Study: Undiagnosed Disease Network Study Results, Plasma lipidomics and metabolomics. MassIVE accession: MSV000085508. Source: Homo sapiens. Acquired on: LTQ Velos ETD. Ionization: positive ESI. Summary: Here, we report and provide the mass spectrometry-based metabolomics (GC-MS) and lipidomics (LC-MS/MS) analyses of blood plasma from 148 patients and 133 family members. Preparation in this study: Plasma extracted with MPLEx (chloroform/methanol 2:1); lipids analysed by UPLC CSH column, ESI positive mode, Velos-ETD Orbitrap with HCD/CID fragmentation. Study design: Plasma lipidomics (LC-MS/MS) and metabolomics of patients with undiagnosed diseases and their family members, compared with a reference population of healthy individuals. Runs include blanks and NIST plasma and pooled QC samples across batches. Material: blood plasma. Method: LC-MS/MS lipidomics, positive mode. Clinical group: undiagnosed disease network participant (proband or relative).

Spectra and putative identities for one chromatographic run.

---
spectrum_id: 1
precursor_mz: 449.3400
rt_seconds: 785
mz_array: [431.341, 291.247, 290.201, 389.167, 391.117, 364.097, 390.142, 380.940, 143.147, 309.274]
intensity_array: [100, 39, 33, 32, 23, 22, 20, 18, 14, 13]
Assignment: Unassigned.

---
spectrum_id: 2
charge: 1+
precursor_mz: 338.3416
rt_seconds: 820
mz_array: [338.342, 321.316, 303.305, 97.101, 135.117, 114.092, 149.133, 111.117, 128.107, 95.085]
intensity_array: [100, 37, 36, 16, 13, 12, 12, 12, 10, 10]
ann: ["C22H44NO+ precursor", "C22H41O+ (loss of NH3)", "C22H39+ (loss of H2O + NH3)", "C7H13+", "C10H15+", "C6H12NO+", "C11H17+", "C8H15+", "C7H14NO+", null]
Assignment: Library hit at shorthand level: FA 22:1 amide | C22H43NO | [M+H]+. Belongs to fatty acid amide.

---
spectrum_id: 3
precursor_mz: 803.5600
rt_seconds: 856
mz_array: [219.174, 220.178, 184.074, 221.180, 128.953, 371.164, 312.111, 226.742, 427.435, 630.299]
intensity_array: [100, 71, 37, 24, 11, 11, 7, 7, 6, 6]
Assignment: Not annotated.

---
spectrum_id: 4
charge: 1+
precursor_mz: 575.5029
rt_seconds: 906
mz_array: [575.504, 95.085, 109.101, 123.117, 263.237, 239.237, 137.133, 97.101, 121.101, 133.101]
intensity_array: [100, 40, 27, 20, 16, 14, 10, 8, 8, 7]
ann: ["C37H67O4+ precursor", "C7H11+", "C8H13+", "C9H15+", "C18H31O+", "C16H31O+", "C10H17+", "C7H13+", "C9H13+", "C10H13+"]
Assignment: Composition C37H67O4+; not identified further. Class: Glycerolipids.

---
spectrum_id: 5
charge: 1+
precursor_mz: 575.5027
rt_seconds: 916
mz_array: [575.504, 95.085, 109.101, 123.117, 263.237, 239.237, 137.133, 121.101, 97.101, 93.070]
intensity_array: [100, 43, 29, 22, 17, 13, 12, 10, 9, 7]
ann: ["C37H67O4+ precursor", "C7H11+", "C8H13+", "C9H15+", "C18H31O+", "C16H31O+", "C10H17+", "C9H13+", "C7H13+", "C7H9+"]
Assignment: Composition C37H67O4+; not identified further. Class: Glycerolipids.

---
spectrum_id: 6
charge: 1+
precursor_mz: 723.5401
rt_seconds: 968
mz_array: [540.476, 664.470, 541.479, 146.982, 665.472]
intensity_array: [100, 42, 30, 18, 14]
ann: [null, "C36H68NNaO6P+ (loss of C3H9N)", null, "C2H5NaO4P+", null]
Assignment: Likely formula C39H77N2O6P ([M+Na]+, ion C39H77N2NaO6P+). Class: Sphingolipids.

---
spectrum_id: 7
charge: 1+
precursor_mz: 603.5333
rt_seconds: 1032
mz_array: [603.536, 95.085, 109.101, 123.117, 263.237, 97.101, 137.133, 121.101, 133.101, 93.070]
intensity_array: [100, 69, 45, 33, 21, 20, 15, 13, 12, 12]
ann: ["C39H71O4+ precursor", "C7H11+", "C8H13+", "C9H15+", "C18H31O+", "C7H13+", "C10H17+", "C9H13+", "C10H13+", "C7H9+"]
Assignment: Likely formula C39H72O5 ([M+H-H2O]+, ion C39H71O4+). Class: Glycerolipids.

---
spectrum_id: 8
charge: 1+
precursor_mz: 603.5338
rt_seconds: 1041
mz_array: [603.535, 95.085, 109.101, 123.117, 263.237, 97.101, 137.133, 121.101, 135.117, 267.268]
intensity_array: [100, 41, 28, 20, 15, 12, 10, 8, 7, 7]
ann: ["C39H71O4+ precursor", "C7H11+", "C8H13+", "C9H15+", "C18H31O+", "C7H13+", "C10H17+", "C9H13+", "C10H15+", "C18H35O+"]
Assignment: Likely formula C39H72O5 ([M+H-H2O]+, ion C39H71O4+). Class: Glycerolipids.

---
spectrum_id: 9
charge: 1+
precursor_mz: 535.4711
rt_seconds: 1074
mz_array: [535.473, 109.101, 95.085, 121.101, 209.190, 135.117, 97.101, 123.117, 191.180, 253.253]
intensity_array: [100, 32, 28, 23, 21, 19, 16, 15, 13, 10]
ann: ["C34H63O4+ precursor", "C8H13+", "C7H11+", "C9H13+", "C14H25O+", "C10H15+", "C7H13+", "C9H15+", "C14H23+", "C17H33O+"]
Assignment: Composition C34H63O4+; not identified further. Class: Glycerolipids.

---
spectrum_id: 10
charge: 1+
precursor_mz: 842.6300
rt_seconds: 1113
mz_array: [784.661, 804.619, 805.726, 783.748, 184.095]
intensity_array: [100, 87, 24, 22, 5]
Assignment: No annotation.

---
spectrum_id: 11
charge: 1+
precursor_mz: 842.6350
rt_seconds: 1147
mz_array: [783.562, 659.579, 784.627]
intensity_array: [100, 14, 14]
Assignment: No annotation.

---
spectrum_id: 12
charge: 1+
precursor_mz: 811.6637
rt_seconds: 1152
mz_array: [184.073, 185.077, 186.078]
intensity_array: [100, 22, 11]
ann: ["C5H15NO4P+", null, null]
Assignment: sphingomyelin; SM 42:3;O2; C47H91N2O6P; [M+H]+.

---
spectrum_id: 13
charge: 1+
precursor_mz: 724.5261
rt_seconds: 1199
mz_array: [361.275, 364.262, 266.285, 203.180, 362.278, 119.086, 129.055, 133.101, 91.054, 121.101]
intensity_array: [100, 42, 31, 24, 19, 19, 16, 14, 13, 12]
ann: ["C23H37O3+", "C18H39NO4P+", "C18H36N+", "C15H23+", null, "C9H11+", "C6H9O3+", "C10H13+", "C7H7+", "C9H13+"]
Assignment: Composition C41H75NO7P+; not identified further. Class: Glycerophospholipids.

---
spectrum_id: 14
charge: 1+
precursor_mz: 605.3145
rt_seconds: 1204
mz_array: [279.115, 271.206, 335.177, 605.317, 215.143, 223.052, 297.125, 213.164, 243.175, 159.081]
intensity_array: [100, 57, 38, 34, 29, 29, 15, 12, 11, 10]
ann: ["C15H20O3P+", "C19H27O+", "C19H28O3P+", "C33H51O6P2+ precursor", "C15H19O+", "C11H12O3P+", null, "C16H21+", "C17H23O+", "C11H11O+"]
Assignment: C33H50O6P2, seen as [M+H]+. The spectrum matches Bis (2,4-di-tert-butylphenyl) pentaerythritol diphosphite, CC(C)(C)c1ccc(OP2OCC3(CO2)COP(Oc2ccc(C(C)(C)C)cc2C(C)(C)C)OC3)c(C(C)(C)C)c1 (MSI level 2).

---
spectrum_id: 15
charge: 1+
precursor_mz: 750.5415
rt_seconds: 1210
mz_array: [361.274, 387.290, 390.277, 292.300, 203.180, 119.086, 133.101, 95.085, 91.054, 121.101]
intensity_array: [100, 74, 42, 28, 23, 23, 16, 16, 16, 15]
ann: ["C23H37O3+", "C25H39O3+", "C20H41NO4P+", "C20H38N+", "C15H23+", "C9H11+", "C10H13+", "C7H11+", "C7H7+", "C9H13+"]
Assignment: Composition C43H77NO7P+; not identified further. Class: Glycerophospholipids.

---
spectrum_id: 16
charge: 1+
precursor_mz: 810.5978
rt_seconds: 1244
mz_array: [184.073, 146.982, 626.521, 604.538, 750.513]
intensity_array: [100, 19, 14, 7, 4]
ann: ["C5H15NO4P+", null, null, null, null]
Assignment: Likely formula C46H84NO8P ([M+H]+, ion C46H85NO8P+). Class: Glycerophospholipids.

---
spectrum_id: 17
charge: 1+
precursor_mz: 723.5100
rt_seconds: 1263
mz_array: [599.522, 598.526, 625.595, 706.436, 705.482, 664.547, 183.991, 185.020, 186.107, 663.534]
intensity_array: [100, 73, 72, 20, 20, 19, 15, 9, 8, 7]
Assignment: Unassigned.

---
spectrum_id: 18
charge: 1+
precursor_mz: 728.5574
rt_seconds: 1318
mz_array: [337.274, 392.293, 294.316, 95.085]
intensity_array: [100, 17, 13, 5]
ann: ["C21H37O3+", null, "C20H40N+", "C7H11+"]
Assignment: Composition C41H79NO7P+; not identified further. Class: Glycerophospholipids.

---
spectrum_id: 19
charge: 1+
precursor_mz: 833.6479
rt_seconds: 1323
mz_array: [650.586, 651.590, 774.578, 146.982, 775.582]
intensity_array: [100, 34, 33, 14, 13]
ann: [null, null, "C44H82NNaO6P+ (loss of C3H9N)", "C2H5NaO4P+", null]
Assignment: Likely formula C47H91N2O6P ([M+Na]+, ion C47H91N2NaO6P+). Class: Sphingolipids.

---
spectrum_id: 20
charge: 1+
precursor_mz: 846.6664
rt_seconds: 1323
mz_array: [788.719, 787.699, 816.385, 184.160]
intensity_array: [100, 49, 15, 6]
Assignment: Not annotated.
